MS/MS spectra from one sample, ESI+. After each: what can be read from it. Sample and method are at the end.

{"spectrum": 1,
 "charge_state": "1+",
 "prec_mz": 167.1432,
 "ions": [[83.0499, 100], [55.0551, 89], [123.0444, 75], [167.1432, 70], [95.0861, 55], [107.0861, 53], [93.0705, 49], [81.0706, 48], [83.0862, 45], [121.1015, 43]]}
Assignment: Ion C11H19O+, likely [M+H]+ of C11H18O; structure open. Estimated probability 0.96. CE 27.5.
Peak formulas, by exact mass: 167.1432 precursor; 121.1015 C9H13+ (C2H6O lost); 107.0861 C8H11+ (C3H8O lost); 95.0861 C7H11+ (C4H8O lost); 93.0705 C7H9+ (C4H10O lost); 83.0862 C6H11+ (C5H8O lost); 83.0499 C5H7O+ (C6H12 lost); 81.0706 C6H9+ (C5H10O lost); 55.0551 C4H7+

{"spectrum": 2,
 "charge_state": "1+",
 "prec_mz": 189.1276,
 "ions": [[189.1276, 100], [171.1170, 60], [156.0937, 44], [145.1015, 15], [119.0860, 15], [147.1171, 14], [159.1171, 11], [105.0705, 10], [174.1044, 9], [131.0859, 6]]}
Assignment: Composition C13H17O+; not identified further. Estimated probability 1.00. CE 27.5.
Peak formulas, by exact mass: 189.1276 precursor; 174.1044 C12H14O+•; 171.1170 C13H15+ (H2O lost); 159.1171 C12H15+ (CH2O lost); 156.0937 C12H12+•; 147.1171 C11H15+ (C2H2O lost); 145.1015 C11H13+ (C2H4O lost); 131.0859 C10H11+ (C3H6O lost); 119.0860 C9H11+ (C4H6O lost); 105.0705 C8H9+ (C5H8O lost)

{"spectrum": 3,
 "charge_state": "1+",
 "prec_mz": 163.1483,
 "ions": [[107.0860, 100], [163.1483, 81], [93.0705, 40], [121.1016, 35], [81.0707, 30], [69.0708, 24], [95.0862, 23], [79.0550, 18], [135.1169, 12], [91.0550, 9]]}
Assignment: Composition C12H19+; not identified further. Estimated probability 1.00. CE 27.5.
Peak formulas, by exact mass: 163.1483 precursor; 135.1169 C10H15+ (C2H4 lost); 121.1016 C9H13+ (C3H6 lost); 107.0860 C8H11+ (C4H8 lost); 95.0862 C7H11+ (C5H8 lost); 93.0705 C7H9+ (C5H10 lost); 91.0550 C7H7+ (C5H12 lost); 81.0707 C6H9+ (C6H10 lost); 79.0550 C6H7+ (C6H12 lost); 69.0708 C5H9+ (C7H10 lost)

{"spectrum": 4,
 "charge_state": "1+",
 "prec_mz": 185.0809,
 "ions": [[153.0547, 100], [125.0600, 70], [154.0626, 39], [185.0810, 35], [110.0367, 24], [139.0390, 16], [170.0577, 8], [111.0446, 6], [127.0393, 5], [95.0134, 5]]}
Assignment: Neutral formula C9H12O4 ([M+H]+); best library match 3,4,5-Trimethoxyphenol, SMILES c1(OC)c(OC)cc(O)cc1OC. Class: Benzenoids > Phenols. CE 27.5.
Peak formulas, by exact mass: 185.0810 precursor; 154.0626 C8H10O3+•; 153.0547 C8H9O3+ (CH4O lost); 139.0390 C7H7O3+ (C2H6O lost); 127.0393 C6H7O3+ (C3H6O lost); 125.0600 C7H9O2+ (C2H4O2 lost); 111.0446 C6H7O2+ (C3H6O2 lost); 110.0367 C6H6O2+•; 95.0134 C5H3O2+ (C4H10O2 lost)

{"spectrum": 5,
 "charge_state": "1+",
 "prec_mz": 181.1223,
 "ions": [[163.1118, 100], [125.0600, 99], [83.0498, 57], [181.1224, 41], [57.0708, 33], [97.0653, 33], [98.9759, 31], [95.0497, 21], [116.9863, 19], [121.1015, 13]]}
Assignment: Composition C11H17O2+; not identified further. Estimated probability 1.00. CE 27.5.
Peak formulas, by exact mass: 181.1224 precursor; 163.1118 C11H15O+ (H2O lost); 125.0600 C7H9O2+ (C4H8 lost); 121.1015 C9H13+ (C2H4O2 lost); 97.0653 C6H9O+ (C5H8O lost); 95.0497 C6H7O+ (C5H10O lost); 83.0498 C5H7O+ (C6H10O lost); 57.0708 C4H9+

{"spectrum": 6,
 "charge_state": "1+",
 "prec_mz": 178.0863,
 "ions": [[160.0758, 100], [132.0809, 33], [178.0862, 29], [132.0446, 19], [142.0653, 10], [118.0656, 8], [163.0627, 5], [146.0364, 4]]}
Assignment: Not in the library, but it fragments like N-Methylanthranilic Acid (CNc1ccccc1C(=O)O) offset by +26.0157 = +C2H2. 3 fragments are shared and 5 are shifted. Ion C10H12NO2+, neutral C10H11NO2. The scaffold is a hypothesis. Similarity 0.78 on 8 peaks. CE 27.5.
Peak formulas, by exact mass: 178.0862 precursor; 160.0758 C10H10NO+ (H2O lost); 142.0653 C10H8N+ (2 H2O lost); 132.0809 C9H10N+ (CH2O2 lost); 132.0446 C8H6NO+ (C2H6O lost)

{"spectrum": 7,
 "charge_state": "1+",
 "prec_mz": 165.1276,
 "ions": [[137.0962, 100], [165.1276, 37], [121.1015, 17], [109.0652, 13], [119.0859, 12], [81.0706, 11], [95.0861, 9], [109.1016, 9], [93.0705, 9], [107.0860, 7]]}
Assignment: Composition C11H17O+; not identified further. Estimated probability 1.00. CE 27.5.
Peak formulas, by exact mass: 165.1276 precursor; 137.0962 C9H13O+ (C2H4 lost); 121.1015 C9H13+ (C2H4O lost); 119.0859 C9H11+ (C2H6O lost); 109.1016 C8H13+ (C3H4O lost); 109.0652 C7H9O+ (C4H8 lost); 107.0860 C8H11+ (C3H6O lost); 95.0861 C7H11+ (C4H6O lost); 93.0705 C7H9+ (C4H8O lost); 81.0706 C6H9+ (C5H8O lost)

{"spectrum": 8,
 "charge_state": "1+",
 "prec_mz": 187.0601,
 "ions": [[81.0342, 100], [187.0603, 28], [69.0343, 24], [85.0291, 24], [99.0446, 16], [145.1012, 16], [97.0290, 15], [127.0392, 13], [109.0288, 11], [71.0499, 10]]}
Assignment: Composition C8H11O5+; not identified further. Estimated probability 1.00. CE 27.5.
Peak formulas, by exact mass: 187.0603 precursor; 127.0392 C6H7O3+ (C2H4O2 lost); 109.0288 C6H5O2+ (C2H6O3 lost); 99.0446 C5H7O2+ (C3H4O3 lost); 97.0290 C5H5O2+ (C3H6O3 lost); 85.0291 C4H5O2+; 81.0342 C5H5O+; 71.0499 C4H7O+; 69.0343 C4H5O+
Candidates for C8H12O6 [M+H-H2O]+, with the chance of each: CC(=O)OC1C(O)C2COC(O2)C1O (0.24); CC(=O)OC1C2OCC(O2)C(O)C1O (0.23); something else (0.53)

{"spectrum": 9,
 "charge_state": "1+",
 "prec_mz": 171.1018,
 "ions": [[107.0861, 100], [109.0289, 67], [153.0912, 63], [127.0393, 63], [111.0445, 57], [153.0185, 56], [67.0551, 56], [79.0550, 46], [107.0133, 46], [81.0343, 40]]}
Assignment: Composition C9H15O3+; not identified further. Estimated probability 1.00. CE 27.5.
Peak formulas, by exact mass: 153.0912 C9H13O2+ (H2O lost); 127.0393 C6H7O3+ (C3H8 lost); 111.0445 C6H7O2+ (C3H8O lost); 109.0289 C6H5O2+ (C3H10O lost); 107.0861 C8H11+ (CH2O2 + H2O lost); 81.0343 C5H5O+ (C4H10O2 lost); 79.0550 C6H7+ (C3H8O3 lost); 67.0551 C5H7+

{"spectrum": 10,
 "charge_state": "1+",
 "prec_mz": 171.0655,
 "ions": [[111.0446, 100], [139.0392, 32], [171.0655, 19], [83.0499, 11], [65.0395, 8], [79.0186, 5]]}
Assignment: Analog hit: 3,4-Dihydroxymandelic acid | O=C(O)C(O)c1ccc(O)c(O)c1 | [M+H-H2O]+ | delta +4.0313 | +H4. (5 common, 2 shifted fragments) Ion formula C8H11O4+. Suggests four more hydrogens. The link is tentative. CE 27.5.
Peak formulas, by exact mass: 171.0655 precursor; 139.0392 C7H7O3+ (CH4O lost); 111.0446 C6H7O2+ (C2H4O2 lost); 83.0499 C5H7O+ (C3H4O3 lost); 65.0395 C5H5+

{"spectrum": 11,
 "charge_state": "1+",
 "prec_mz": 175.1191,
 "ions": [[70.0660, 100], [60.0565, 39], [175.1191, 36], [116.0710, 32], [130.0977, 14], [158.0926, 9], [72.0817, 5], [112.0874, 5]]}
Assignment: Level 2: Arginine | C6H14N4O2 | [M+H]+ | N=C(N)NCCCC(N)C(=O)O. (Carboxylic acids and derivatives). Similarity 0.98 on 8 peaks. CE 27.5.
Peak formulas, by exact mass: 175.1191 precursor; 158.0926 C6H12N3O2+ (NH3 lost); 130.0977 C5H12N3O+ (CH3NO lost); 116.0710 C5H10NO2+ from *CCCC(N)C(=O)O; 112.0874 C5H10N3+ (CH5NO2 lost); 72.0817 C4H10N+; 70.0660 C4H8N+

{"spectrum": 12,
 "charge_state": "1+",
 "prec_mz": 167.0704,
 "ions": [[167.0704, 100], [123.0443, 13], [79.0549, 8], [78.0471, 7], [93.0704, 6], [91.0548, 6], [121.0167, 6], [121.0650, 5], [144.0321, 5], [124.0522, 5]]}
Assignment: Composition C9H11O3+; not identified further. Estimated probability 1.00. CE 27.5.
Peak formulas, by exact mass: 167.0704 precursor; 124.0522 C7H8O2+•; 123.0443 C7H7O2+ (C2H4O lost); 121.0650 C8H9O+ (CH2O2 lost); 93.0704 C7H9+ (C2H2O3 lost); 91.0548 C7H7+ (C2H4O3 lost); 79.0549 C6H7+ (C3H4O3 lost); 78.0471 C6H6+•

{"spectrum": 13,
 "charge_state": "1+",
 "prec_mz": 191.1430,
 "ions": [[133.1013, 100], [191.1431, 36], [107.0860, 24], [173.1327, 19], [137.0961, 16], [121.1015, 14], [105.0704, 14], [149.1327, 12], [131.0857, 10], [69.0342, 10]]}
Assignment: Composition C13H19O+; not identified further. Estimated probability 1.00. CE 27.5.
Peak formulas, by exact mass: 191.1431 precursor; 173.1327 C13H17+ (H2O lost); 149.1327 C11H17+ (C2H2O lost); 137.0961 C9H13O+ (C4H6 lost); 133.1013 C10H13+ (C3H6O lost); 131.0857 C10H11+ (C3H8O lost); 121.1015 C9H13+ (C4H6O lost); 107.0860 C8H11+ (C5H8O lost); 105.0704 C8H9+ (C5H10O lost); 69.0342 C4H5O+
Candidates for C13H18O [M+H]+, with the chance of each: 4-(2,6,6-trimethylcyclohex-2-en-1-ylidene)but-3-en-2-one, CC(=O)C=C=C1C(C)=CCCC1(C)C (0.21); 4-(2,4,4-trimethylcyclohexa-1,5-dien-1-yl)but-3-en-2-one, CC(=O)C=CC1=C(C)CC(C)(C)C=C1 (0.04); something else (0.75)

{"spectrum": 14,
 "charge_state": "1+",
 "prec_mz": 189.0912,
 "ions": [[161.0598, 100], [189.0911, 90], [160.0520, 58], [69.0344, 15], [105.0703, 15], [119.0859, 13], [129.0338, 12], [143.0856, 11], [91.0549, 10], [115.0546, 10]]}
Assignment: Composition C12H13O2+; not identified further. Estimated probability 0.99. CE 27.5.
Peak formulas, by exact mass: 189.0911 precursor; 161.0598 C10H9O2+ (C2H4 lost); 160.0520 C10H8O2+•; 143.0856 C11H11+ (CH2O2 lost); 129.0338 C9H5O+ (C3H8O lost); 119.0859 C9H11+ (C3H2O2 lost); 115.0546 C9H7+ (C3H6O2 lost); 105.0703 C8H9+ (C4H4O2 lost); 91.0549 C7H7+ (C5H6O2 lost); 69.0344 C4H5O+

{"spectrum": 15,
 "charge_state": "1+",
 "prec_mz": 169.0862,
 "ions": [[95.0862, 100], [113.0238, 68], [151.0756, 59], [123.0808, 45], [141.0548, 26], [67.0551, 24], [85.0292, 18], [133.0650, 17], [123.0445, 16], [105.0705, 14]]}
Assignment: Ion C9H13O3+, likely [M+H]+ of C9H12O3; structure open. Estimated probability 0.70. CE 27.5.
Peak formulas, by exact mass: 151.0756 C9H11O2+ (H2O lost); 141.0548 C7H9O3+ (C2H4 lost); 133.0650 C9H9O+ (2 H2O lost); 123.0808 C8H11O+ (CH2O2 lost); 123.0445 C7H7O2+ (C2H6O lost); 113.0238 C5H5O3+ (C4H8 lost); 105.0705 C8H9+ (CH2O2 + H2O lost); 95.0862 C7H11+ (C2H2O3 lost); 85.0292 C4H5O2+ (C5H8O lost); 67.0551 C5H7+
Candidates for C9H12O3 [M+H]+, with the chance of each: Epoxyoxophorone, CC1(C)CC(=O)C2OC2(C)C1=O (0.17); something else (0.83)

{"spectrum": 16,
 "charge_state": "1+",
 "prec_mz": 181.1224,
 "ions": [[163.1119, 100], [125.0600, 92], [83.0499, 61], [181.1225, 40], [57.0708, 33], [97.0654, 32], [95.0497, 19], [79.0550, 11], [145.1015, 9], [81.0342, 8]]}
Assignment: Composition C11H17O2+; not identified further. Estimated probability 1.00. CE 27.5.
Peak formulas, by exact mass: 181.1225 precursor; 163.1119 C11H15O+ (H2O lost); 145.1015 C11H13+ (2 H2O lost); 125.0600 C7H9O2+ (C4H8 lost); 97.0654 C6H9O+ (C5H8O lost); 95.0497 C6H7O+ (C5H10O lost); 83.0499 C5H7O+ (C6H10O lost); 81.0342 C5H5O+; 79.0550 C6H7+; 57.0708 C4H9+

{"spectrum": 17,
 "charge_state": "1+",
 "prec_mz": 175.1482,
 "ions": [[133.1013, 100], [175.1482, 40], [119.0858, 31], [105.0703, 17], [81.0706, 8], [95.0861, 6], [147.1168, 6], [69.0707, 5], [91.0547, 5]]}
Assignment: Composition C13H19+; not identified further. Estimated probability 1.00. CE 27.5.
Peak formulas, by exact mass: 175.1482 precursor; 147.1168 C11H15+ (C2H4 lost); 133.1013 C10H13+ (C3H6 lost); 119.0858 C9H11+ (C4H8 lost); 105.0703 C8H9+ (C5H10 lost); 95.0861 C7H11+ (C6H8 lost); 91.0547 C7H7+ (C6H12 lost); 81.0706 C6H9+ (C7H10 lost); 69.0707 C5H9+
Candidates for C13H20O [M+H-H2O]+, with the chance of each: 2,5,5-trimethyl-1,3,6,7-tetrahydronaphthalen-2-ol, CC1(O)CC=C2C(=CCCC2(C)C)C1 (0.12); CC1=CC2=CC(O)CC(C)(C)C2CC1 (in silico) (0.03); something else (0.85)

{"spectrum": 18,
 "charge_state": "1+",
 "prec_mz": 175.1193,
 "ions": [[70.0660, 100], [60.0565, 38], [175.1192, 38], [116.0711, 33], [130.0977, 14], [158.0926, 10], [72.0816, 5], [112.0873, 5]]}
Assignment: Putatively Arginine (C6H14N4O2, [M+H]+): N=C(N)NCCCC(N)C(=O)O. (Organic acids and derivatives / Carboxylic acids and derivatives). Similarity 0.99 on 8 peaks. CE 27.5.
Peak formulas, by exact mass: 175.1192 precursor; 158.0926 C6H12N3O2+ (NH3 lost); 130.0977 C5H12N3O+ (CH3NO lost); 116.0711 C5H10NO2+ from *CCCC(N)C(=O)O; 112.0873 C5H10N3+ (CH5NO2 lost); 72.0816 C4H10N+; 70.0660 C4H8N+

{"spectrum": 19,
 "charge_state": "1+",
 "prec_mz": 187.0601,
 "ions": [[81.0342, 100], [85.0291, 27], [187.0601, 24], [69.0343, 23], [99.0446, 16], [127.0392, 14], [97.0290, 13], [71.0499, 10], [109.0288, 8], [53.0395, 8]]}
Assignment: Composition C8H11O5+; not identified further. Estimated probability 1.00. CE 27.5.
Peak formulas, by exact mass: 187.0601 precursor; 127.0392 C6H7O3+ (C2H4O2 lost); 109.0288 C6H5O2+ (C2H6O3 lost); 99.0446 C5H7O2+ (C3H4O3 lost); 97.0290 C5H5O2+ (C3H6O3 lost); 85.0291 C4H5O2+; 81.0342 C5H5O+; 71.0499 C4H7O+; 69.0343 C4H5O+; 53.0395 C4H5+
Candidates for C8H12O6 [M+H-H2O]+, with the chance of each: CC(=O)OC1C(O)C2COC(O2)C1O (0.24); CC(=O)OC1C2OCC(O2)C(O)C1O (0.23); something else (0.53)

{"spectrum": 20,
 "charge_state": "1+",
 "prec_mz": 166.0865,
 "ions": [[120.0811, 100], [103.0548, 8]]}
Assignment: Composition C9H12NO2+; not identified further. Likely class: Carboxylic acids and derivatives. Estimated probability 1.00. CE 27.5.
Peak formulas, by exact mass: 120.0811 C8H10N+ (CH2O2 lost); 103.0548 C8H7+ (CH5NO2 lost)

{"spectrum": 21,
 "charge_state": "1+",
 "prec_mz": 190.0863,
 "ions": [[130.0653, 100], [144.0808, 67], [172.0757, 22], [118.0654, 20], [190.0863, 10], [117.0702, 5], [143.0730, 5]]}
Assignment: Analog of Indolelactic acid (O=C(O)C(O)Cc1c[nH]c2ccccc12); mass difference -15.9949, -O. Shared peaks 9, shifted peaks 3. Ion C11H12NO2+, neutral C11H11NO2. Reads as one oxygen fewer (a deoxy form). The scaffold is a hypothesis. CE 27.5.
Peak formulas, by exact mass: 190.0863 precursor; 172.0757 C11H10NO+ (H2O lost); 144.0808 C10H10N+ (CH2O2 lost); 130.0653 C9H8N+ (C2H4O2 lost); 118.0654 C8H8N+ (C3H4O2 lost); 117.0702 C9H9+ (C2H3NO2 lost)

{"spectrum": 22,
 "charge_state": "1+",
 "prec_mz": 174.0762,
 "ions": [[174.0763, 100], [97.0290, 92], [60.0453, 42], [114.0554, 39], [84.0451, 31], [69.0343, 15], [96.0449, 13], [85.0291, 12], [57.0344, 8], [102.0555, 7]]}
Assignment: Composition C7H12NO4+; not identified further. Likely class: Organooxygen compounds. Estimated probability 1.00. CE 27.5.
Peak formulas, by exact mass: 174.0763 precursor; 114.0554 C5H8NO2+ (C2H4O2 lost); 102.0555 C4H8NO2+ (C3H4O2 lost); 97.0290 C5H5O2+ (C2H7NO2 lost); 96.0449 C5H6NO+ (C2H6O3 lost); 85.0291 C4H5O2+ (C3H7NO2 lost); 84.0451 C4H6NO+ (C3H6O3 lost); 69.0343 C4H5O+; 60.0453 C2H6NO+; 57.0344 C3H5O+

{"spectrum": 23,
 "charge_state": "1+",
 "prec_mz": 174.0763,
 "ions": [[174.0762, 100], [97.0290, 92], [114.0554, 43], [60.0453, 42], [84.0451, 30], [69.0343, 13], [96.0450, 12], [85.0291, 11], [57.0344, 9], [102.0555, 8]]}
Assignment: Composition C7H12NO4+; not identified further. Likely class: Organooxygen compounds. Estimated probability 1.00. CE 27.5.
Peak formulas, by exact mass: 174.0762 precursor; 114.0554 C5H8NO2+ (C2H4O2 lost); 102.0555 C4H8NO2+ (C3H4O2 lost); 97.0290 C5H5O2+ (C2H7NO2 lost); 96.0450 C5H6NO+ (C2H6O3 lost); 85.0291 C4H5O2+ (C3H7NO2 lost); 84.0451 C4H6NO+ (C3H6O3 lost); 69.0343 C4H5O+; 60.0453 C2H6NO+; 57.0344 C3H5O+

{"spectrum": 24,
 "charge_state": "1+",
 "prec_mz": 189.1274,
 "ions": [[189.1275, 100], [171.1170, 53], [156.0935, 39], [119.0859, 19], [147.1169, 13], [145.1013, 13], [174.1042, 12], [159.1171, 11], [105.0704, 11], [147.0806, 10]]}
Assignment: Composition C13H17O+; not identified further. Estimated probability 1.00. CE 27.5.
Peak formulas, by exact mass: 189.1275 precursor; 174.1042 C12H14O+•; 171.1170 C13H15+ (H2O lost); 159.1171 C12H15+ (CH2O lost); 156.0935 C12H12+•; 147.1169 C11H15+ (C2H2O lost); 147.0806 C10H11O+ (C3H6 lost); 145.1013 C11H13+ (C2H4O lost); 119.0859 C9H11+ (C4H6O lost); 105.0704 C8H9+ (C5H8O lost)

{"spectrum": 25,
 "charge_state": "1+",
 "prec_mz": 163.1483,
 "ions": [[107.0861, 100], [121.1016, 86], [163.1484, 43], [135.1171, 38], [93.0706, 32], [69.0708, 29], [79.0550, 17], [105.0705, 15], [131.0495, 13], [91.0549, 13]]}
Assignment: Composition C12H19+; not identified further. Estimated probability 1.00. CE 27.5.
Peak formulas, by exact mass: 163.1484 precursor; 135.1171 C10H15+ (C2H4 lost); 121.1016 C9H13+ (C3H6 lost); 107.0861 C8H11+ (C4H8 lost); 105.0705 C8H9+ (C4H10 lost); 93.0706 C7H9+ (C5H10 lost); 91.0549 C7H7+ (C5H12 lost); 79.0550 C6H7+ (C6H12 lost); 69.0708 C5H9+ (C7H10 lost)

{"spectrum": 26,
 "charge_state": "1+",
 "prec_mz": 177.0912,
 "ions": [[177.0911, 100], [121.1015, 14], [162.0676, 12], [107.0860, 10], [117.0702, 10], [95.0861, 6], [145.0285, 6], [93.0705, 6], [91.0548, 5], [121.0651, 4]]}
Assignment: Composition C11H13O2+; not identified further. Estimated probability 1.00. CE 27.5.
Peak formulas, by exact mass: 177.0911 precursor; 162.0676 C10H10O2+•; 121.1015 C9H13+ (C2O2 lost); 121.0651 C8H9O+ (C3H4O lost); 117.0702 C9H9+ (C2H4O2 lost); 107.0860 C8H11+ (C3H2O2 lost); 95.0861 C7H11+ (C4H2O2 lost); 93.0705 C7H9+ (C4H4O2 lost); 91.0548 C7H7+ (C4H6O2 lost)

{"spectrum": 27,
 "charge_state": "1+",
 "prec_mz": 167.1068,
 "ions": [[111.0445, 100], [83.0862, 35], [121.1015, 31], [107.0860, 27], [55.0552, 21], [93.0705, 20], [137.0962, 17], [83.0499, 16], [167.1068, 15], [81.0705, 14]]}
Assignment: Composition C10H15O2+; not identified further. Estimated probability 0.99. CE 27.5.
Peak formulas, by exact mass: 167.1068 precursor; 137.0962 C9H13O+ (CH2O lost); 121.1015 C9H13+ (CH2O2 lost); 111.0445 C6H7O2+ (C4H8 lost); 107.0860 C8H11+ (C2H4O2 lost); 93.0705 C7H9+ (C3H6O2 lost); 83.0862 C6H11+ (C4H4O2 lost); 83.0499 C5H7O+ (C5H8O lost); 81.0705 C6H9+ (C4H6O2 lost); 55.0552 C4H7+

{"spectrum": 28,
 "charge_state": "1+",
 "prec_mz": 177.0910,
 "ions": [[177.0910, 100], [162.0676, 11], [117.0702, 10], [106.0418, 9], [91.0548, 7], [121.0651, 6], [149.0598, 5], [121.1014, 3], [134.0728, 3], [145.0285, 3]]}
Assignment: Composition C11H13O2+; not identified further. Estimated probability 1.00. CE 27.5.
Peak formulas, by exact mass: 177.0910 precursor; 162.0676 C10H10O2+•; 149.0598 C9H9O2+ (C2H4 lost); 134.0728 C9H10O+•; 121.1014 C9H13+ (C2O2 lost); 121.0651 C8H9O+ (C3H4O lost); 117.0702 C9H9+ (C2H4O2 lost); 106.0418 C7H6O+•; 91.0548 C7H7+ (C4H6O2 lost)

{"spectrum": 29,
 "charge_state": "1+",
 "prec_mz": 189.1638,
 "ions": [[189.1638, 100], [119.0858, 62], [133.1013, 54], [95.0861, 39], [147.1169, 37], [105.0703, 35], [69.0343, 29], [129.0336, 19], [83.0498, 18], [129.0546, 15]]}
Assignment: Composition C14H21+; not identified further. Estimated probability 1.00. CE 27.5.
Peak formulas, by exact mass: 189.1638 precursor; 147.1169 C11H15+ (C3H6 lost); 133.1013 C10H13+ (C4H8 lost); 119.0858 C9H11+ (C5H10 lost); 105.0703 C8H9+ (C6H12 lost); 95.0861 C7H11+ (C7H10 lost)

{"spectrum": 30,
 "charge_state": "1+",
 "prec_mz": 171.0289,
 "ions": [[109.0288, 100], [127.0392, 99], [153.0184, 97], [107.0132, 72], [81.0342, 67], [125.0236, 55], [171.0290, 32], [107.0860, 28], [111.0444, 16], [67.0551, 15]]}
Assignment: Formula C7H6O5, ion [M+H]+. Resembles Gallic acid (O=C(O)c1cc(O)c(O)c(O)c1) but not peak for peak; possibly an isomer. Compound class: Benzenoids / Benzene and substituted derivatives. CE 27.5.
Peak formulas, by exact mass: 171.0290 precursor; 153.0184 C7H5O4+ (H2O lost); 127.0392 C6H7O3+ (CO2 lost); 125.0236 C6H5O3+ (CH2O2 lost); 109.0288 C6H5O2+ (CH2O3 lost); 81.0342 C5H5O+ (C2H2O4 lost)

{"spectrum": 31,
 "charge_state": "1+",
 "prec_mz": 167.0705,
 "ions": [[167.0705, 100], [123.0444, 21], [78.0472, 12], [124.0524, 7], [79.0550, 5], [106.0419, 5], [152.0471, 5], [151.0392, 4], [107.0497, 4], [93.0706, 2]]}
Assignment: Composition C9H11O3+; not identified further. Estimated probability 1.00. CE 27.5.
Peak formulas, by exact mass: 167.0705 precursor; 152.0471 C8H8O3+•; 151.0392 C8H7O3+ (CH4 lost); 124.0524 C7H8O2+•; 123.0444 C7H7O2+ (C2H4O lost); 107.0497 C7H7O+ (C2H4O2 lost); 106.0419 C7H6O+•; 93.0706 C7H9+ (C2H2O3 lost); 79.0550 C6H7+ (C3H4O3 lost); 78.0472 C6H6+•
Candidates for C9H12O4 [M+H-H2O]+, with the chance of each: COc1cc(CO)cc(OC)c1O (0.29); something else (0.71)

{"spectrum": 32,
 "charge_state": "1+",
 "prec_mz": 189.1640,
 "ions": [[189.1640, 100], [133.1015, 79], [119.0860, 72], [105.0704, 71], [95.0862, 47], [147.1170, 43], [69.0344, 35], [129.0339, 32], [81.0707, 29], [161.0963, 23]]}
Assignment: Composition C14H21+; not identified further. Estimated probability 1.00. CE 27.5.
Peak formulas, by exact mass: 189.1640 precursor; 147.1170 C11H15+ (C3H6 lost); 133.1015 C10H13+ (C4H8 lost); 119.0860 C9H11+ (C5H10 lost); 105.0704 C8H9+ (C6H12 lost); 95.0862 C7H11+ (C7H10 lost); 81.0707 C6H9+

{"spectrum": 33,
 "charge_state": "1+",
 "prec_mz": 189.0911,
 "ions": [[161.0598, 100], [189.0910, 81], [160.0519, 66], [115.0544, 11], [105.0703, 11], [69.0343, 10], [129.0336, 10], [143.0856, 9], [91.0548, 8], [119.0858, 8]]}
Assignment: Composition C12H13O2+; not identified further. Estimated probability 0.99. CE 27.5.
Peak formulas, by exact mass: 189.0910 precursor; 161.0598 C10H9O2+ (C2H4 lost); 160.0519 C10H8O2+•; 143.0856 C11H11+ (CH2O2 lost); 129.0336 C9H5O+ (C3H8O lost); 119.0858 C9H11+ (C3H2O2 lost); 115.0544 C9H7+ (C3H6O2 lost); 105.0703 C8H9+ (C4H4O2 lost); 91.0548 C7H7+ (C5H6O2 lost); 69.0343 C4H5O+

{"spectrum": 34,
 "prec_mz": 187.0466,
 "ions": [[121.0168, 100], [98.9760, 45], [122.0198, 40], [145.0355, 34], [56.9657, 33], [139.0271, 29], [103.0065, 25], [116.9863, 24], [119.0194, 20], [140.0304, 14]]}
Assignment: No annotation. CE 27.5.

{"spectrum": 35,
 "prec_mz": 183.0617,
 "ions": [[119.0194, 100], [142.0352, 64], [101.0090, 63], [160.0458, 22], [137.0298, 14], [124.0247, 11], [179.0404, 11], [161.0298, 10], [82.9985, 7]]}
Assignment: Unknown. CE 27.5.

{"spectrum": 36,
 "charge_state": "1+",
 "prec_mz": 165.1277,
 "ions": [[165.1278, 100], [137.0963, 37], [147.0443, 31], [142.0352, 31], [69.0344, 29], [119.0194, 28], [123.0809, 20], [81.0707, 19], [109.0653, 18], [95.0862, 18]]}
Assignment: Composition C11H17O+; not identified further. Estimated probability 1.00. CE 27.5.
Peak formulas, by exact mass: 165.1278 precursor; 137.0963 C9H13O+ (C2H4 lost); 123.0809 C8H11O+ (C3H6 lost); 109.0653 C7H9O+ (C4H8 lost); 95.0862 C7H11+ (C4H6O lost); 81.0707 C6H9+ (C5H8O lost); 69.0344 C4H5O+ (C7H12 lost)

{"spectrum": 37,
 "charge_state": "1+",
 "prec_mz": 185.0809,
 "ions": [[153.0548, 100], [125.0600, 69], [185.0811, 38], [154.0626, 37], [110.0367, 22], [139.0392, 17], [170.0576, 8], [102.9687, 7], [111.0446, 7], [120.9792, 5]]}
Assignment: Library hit: 3,4,5-Trimethoxyphenol; C9H12O4; [M+H]+; O(C)c1c(OC)cc(O)cc1OC. Stereochemistry is not determined. Belongs to Phenols. CE 27.5.
Peak formulas, by exact mass: 185.0811 precursor; 154.0626 C8H10O3+•; 153.0548 C8H9O3+ (CH4O lost); 139.0392 C7H7O3+ (C2H6O lost); 125.0600 C7H9O2+ (C2H4O2 lost); 111.0446 C6H7O2+ (C3H6O2 lost); 110.0367 C6H6O2+•

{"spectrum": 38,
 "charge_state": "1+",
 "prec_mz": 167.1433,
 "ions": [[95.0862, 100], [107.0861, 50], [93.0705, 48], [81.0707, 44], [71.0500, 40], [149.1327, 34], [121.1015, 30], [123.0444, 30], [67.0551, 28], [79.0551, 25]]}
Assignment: Ion C11H19O+, likely [M+H]+ of C11H18O; structure open. Estimated probability 0.97. CE 27.5.
Peak formulas, by exact mass: 149.1327 C11H17+ (H2O lost); 121.1015 C9H13+ (C2H6O lost); 107.0861 C8H11+ (C3H8O lost); 95.0862 C7H11+ (C4H8O lost); 93.0705 C7H9+ (C4H10O lost); 81.0707 C6H9+ (C5H10O lost); 79.0551 C6H7+ (C5H12O lost); 71.0500 C4H7O+ (C7H12 lost); 67.0551 C5H7+
Candidates for C11H18O [M+H]+, with the chance of each: 2-(4-methylcyclohex-3-en-1-yl)but-3-en-2-ol, C=CC(C)(O)C1CC=C(C)CC1 (0.25); Nopol, CC1(C)C2CC=C(CCO)C1C2 (0.05); something else (0.70)

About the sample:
Source given for the study: Camellia sinensis
Instrument: Q Exactive
Data set: Reference metabolome of Camellia sinensis, several tissues, redundant spectra removed
